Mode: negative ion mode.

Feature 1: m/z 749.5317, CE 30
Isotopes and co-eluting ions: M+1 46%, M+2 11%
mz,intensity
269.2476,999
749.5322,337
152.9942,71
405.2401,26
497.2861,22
phosphatidylglycerol (or its isomer BMP); PG 17:0_17:0; C40H79O10P; [M-H]-. The spectrum gives chain length, not branching or attachment site. It comes off at 5.1 min.
Annotated peaks: 152.9942: C3H6O5P- | 269.2476: C17H33O2- | 749.5322: C40H78O10P- precursor

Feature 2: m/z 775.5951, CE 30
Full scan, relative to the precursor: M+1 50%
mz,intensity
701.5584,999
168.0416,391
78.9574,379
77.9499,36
Ion C42H84N2O8P-, likely [M+CH3COO]- of C40H81N2O6P; structure open. Class: Sphingolipids. Confidence 1.00. It comes off at 5.1 min.
Annotated peaks: 168.0416: C4H11NO4P- | 701.5584: C39H78N2O6P- (loss of C3H6O2)

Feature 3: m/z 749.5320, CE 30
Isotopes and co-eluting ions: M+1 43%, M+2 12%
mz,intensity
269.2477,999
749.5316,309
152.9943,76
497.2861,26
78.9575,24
PG 17:0_17:0, C40H79O10P, [M-H]-; phosphatidylglycerol (or its isomer BMP) by its class-specific fragments. It comes off at 5.2 min.
Annotated peaks: 152.9943: C3H6O5P- | 269.2477: C17H33O2- | 749.5316: C40H78O10P- precursor

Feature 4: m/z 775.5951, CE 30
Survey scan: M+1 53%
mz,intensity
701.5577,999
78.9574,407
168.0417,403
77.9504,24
Ion C42H84N2O8P-, likely [M+CH3COO]- of C40H81N2O6P; structure open. Class: Sphingolipids. Confidence 1.00. It comes off at 5.2 min.
Annotated peaks: 168.0417: C4H11NO4P- | 701.5577: C39H78N2O6P- (loss of C3H6O2)

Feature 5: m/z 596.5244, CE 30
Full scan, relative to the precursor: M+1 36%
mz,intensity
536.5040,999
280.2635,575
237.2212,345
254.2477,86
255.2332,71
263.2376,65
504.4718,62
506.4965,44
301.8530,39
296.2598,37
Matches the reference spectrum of Cer 34:1;O2: C34H67NO3, ion [M+CH3COO]-. Compound class: ceramide. It comes off at 5.7 min.
Annotated peaks: 237.2212: C16H29O- | 254.2477: C16H32NO- | 263.2376: C18H31O- | 280.2635: C18H34NO- | 536.5040: C34H66NO3- (loss of C2H4O2)

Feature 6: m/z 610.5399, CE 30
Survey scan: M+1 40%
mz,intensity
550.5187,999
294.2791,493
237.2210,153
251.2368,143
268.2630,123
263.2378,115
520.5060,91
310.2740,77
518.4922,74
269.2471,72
Cer 35:1;O2, C35H69NO3, [M+CH3COO]- (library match). Class: ceramide. It comes off at 6.0 min.
Annotated peaks: 237.2210: C16H29O- | 251.2368: C17H31O- | 263.2378: C18H31O- | 268.2630: C17H34NO- | 269.2471: C17H33O2- | 294.2791: C19H36NO- | 310.2740: C19H36NO2- | 518.4922: C34H64NO2- (loss of C3H8O3) | 520.5060: C34H66NO2- (loss of C3H6O3) | 550.5187: C35H68NO3- (loss of C2H4O2)

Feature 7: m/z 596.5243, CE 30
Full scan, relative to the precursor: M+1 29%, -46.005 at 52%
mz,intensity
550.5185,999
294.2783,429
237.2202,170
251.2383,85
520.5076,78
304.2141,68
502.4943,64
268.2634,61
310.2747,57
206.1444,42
C35H69NO3, [M+HCOO]-: Cer 35:1;O2 or an isomer (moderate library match). Compound class: ceramide. It comes off at 6.0 min.
Annotated peaks: 237.2202: C16H29O- | 268.2634: C17H34NO- | 294.2783: C19H36NO- | 310.2747: C19H36NO2- | 502.4943: C34H64NO- (loss of C2H6O4) | 520.5076: C34H66NO2- (loss of C2H4O3) | 550.5185: C35H68NO3- (loss of CH2O2)

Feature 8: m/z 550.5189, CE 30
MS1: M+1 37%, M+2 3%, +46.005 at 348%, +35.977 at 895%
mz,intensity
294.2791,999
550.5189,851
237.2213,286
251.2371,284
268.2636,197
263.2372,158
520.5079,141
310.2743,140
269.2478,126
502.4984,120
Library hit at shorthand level: Cer 35:1;O2 | C35H69NO3 | [M-H]-. Class: ceramide. Possibly an in-source product of scan 6. It comes off at 6.0 min.
Annotated peaks: 237.2213: C16H29O- | 251.2371: C17H31O- | 263.2372: C18H31O- | 268.2636: C17H34NO- | 269.2478: C17H33O2- | 294.2791: C19H36NO- | 310.2743: C19H36NO2- | 502.4984: C34H64NO- (loss of CH4O2) | 520.5079: C34H66NO2- (loss of CH2O) | 550.5189: C35H68NO3- precursor

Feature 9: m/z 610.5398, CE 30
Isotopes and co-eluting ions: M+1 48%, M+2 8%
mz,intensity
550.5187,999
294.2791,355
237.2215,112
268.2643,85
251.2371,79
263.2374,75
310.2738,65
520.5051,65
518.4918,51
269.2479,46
[M+CH3COO]- of Cer 35:1;O2, C35H69NO3; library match, given at the level the spectrum supports. Class: ceramide. It comes off at 6.1 min.
Annotated peaks: 237.2215: C16H29O- | 251.2371: C17H31O- | 263.2374: C18H31O- | 268.2643: C17H34NO- | 269.2479: C17H33O2- | 294.2791: C19H36NO- | 518.4918: C34H64NO2- (loss of C3H8O3) | 520.5051: C34H66NO2- (loss of C3H6O3) | 550.5187: C35H68NO3- (loss of C2H4O2)

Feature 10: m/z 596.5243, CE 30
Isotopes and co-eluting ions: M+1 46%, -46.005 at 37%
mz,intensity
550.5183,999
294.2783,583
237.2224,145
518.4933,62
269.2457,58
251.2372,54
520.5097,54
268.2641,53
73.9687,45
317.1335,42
Tentative: Cer 35:1;O2 (C35H69NO3, [M+HCOO]-). Only the total of carbons and double bonds is known. Belongs to ceramide. It comes off at 6.1 min.
Annotated peaks: 251.2372: C17H31O- | 268.2641: C17H34NO- | 294.2783: C19H36NO- | 550.5183: C35H68NO3- (loss of CH2O2)

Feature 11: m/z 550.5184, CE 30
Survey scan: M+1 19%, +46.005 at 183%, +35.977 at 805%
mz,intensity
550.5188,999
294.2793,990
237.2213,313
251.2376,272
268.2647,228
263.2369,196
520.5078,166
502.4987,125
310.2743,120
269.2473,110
Lipid Cer 35:1;O2 (C35H69NO3, [M-H]-), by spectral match. Belongs to ceramide. May be an in-source fragment of scan 9. It comes off at 6.1 min.
Annotated peaks: 237.2213: C16H29O- | 251.2376: C17H31O- | 263.2369: C18H31O- | 269.2473: C17H33O2- | 294.2793: C19H36NO- | 310.2743: C19H36NO2- | 502.4987: C34H64NO- (loss of CH4O2) | 520.5078: C34H66NO2- (loss of CH2O) | 550.5188: C35H68NO3- precursor

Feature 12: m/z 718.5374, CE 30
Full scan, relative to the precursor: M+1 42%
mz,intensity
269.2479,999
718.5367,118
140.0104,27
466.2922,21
Fragments are those of a phosphatidylethanolamine. Mass fits PE 17:0_17:0, C39H78NO8P, as [M-H]-. Branching and the place of the chain on the backbone are not determined. It comes off at 6.3 min.
Annotated peaks: 269.2479: C17H33O2- | 718.5367: C39H77NO8P- precursor

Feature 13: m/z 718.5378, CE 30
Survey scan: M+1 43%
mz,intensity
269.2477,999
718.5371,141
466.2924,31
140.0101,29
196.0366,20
Level 3: PE 17:0_17:0 | C39H78NO8P | [M-H]-. It comes off at 6.3 min.
Annotated peaks: 269.2477: C17H33O2- | 718.5371: C39H77NO8P- precursor

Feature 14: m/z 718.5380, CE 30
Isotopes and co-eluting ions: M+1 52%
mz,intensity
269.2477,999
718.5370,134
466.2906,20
Level 3: PE 17:0_17:0 | C39H78NO8P | [M-H]-. It comes off at 6.4 min.
Annotated peaks: 269.2477: C17H33O2- | 718.5370: C39H77NO8P- precursor

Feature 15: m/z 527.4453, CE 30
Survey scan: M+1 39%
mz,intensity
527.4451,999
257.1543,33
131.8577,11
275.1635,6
Ion C35H59O3-, likely [M-H]- of C35H60O3; structure open. Confidence 0.94. It comes off at 7.2 min.
Annotated peaks: 257.1543: C17H21O2- | 275.1635: C17H23O3- | 527.4451: C35H59O3- precursor
Structure candidates for C35H60O3 [M-H]-, most likely first: CCCCCCCCCCCCCCCCCCOC(=O)C=Cc1cc(C(C)(C)C)c(O)c(C(C)(C)C)c1 0.45 | CCCCCCCCCCCCCCCCCCOC(=O)C=Cc1cc(C(C)(C)C)cc(C(C)(C)C)c1O 0.08 | octadecyl 2-(3,5-ditert-butyl-2-hydroxyphenyl)prop-2-enoate, C=C(C(=O)OCCCCCCCCCCCCCCCCCC)c1cc(C(C)(C)C)cc(C(C)(C)C)c1O 0.04 | none of these 0.43

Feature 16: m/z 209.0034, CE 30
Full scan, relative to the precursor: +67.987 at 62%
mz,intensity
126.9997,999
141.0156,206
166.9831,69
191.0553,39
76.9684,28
Unknown. It comes off at 10.6 min.

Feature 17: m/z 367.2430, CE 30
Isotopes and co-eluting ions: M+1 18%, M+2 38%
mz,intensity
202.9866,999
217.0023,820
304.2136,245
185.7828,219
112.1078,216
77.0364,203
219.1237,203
Not annotated. It comes off at 12.1 min.

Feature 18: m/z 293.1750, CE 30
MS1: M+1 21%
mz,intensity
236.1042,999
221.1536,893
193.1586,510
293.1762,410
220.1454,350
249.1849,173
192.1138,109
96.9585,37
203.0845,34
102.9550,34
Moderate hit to 6-Gingerol, CCCCCC(O)CC(=O)CCc1ccc(O)c(OC)c1; C17H26O4 as [M-H]-. The formula is firmer than the structure. Compound class: Benzenoids > Phenols. It comes off at 12.1 min.
Annotated peaks: 192.1138: C12H16O2-• | 193.1586: C13H21O- | 220.1454: C14H20O2-• | 221.1536: C14H21O2- (loss of C3H4O2) | 236.1042: C13H16O4-• | 293.1762: C17H25O4- precursor

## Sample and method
Species: Homo sapiens
Instrument: Thermo Q Exactive Plus Orbitrap
Study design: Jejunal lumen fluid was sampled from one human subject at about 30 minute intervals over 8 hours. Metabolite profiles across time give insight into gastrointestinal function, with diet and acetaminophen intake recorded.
Time: time point 9
Material: jejunum lumen supernatant
Method: CSH, negative mode
This injection: factor: Time point 9
Data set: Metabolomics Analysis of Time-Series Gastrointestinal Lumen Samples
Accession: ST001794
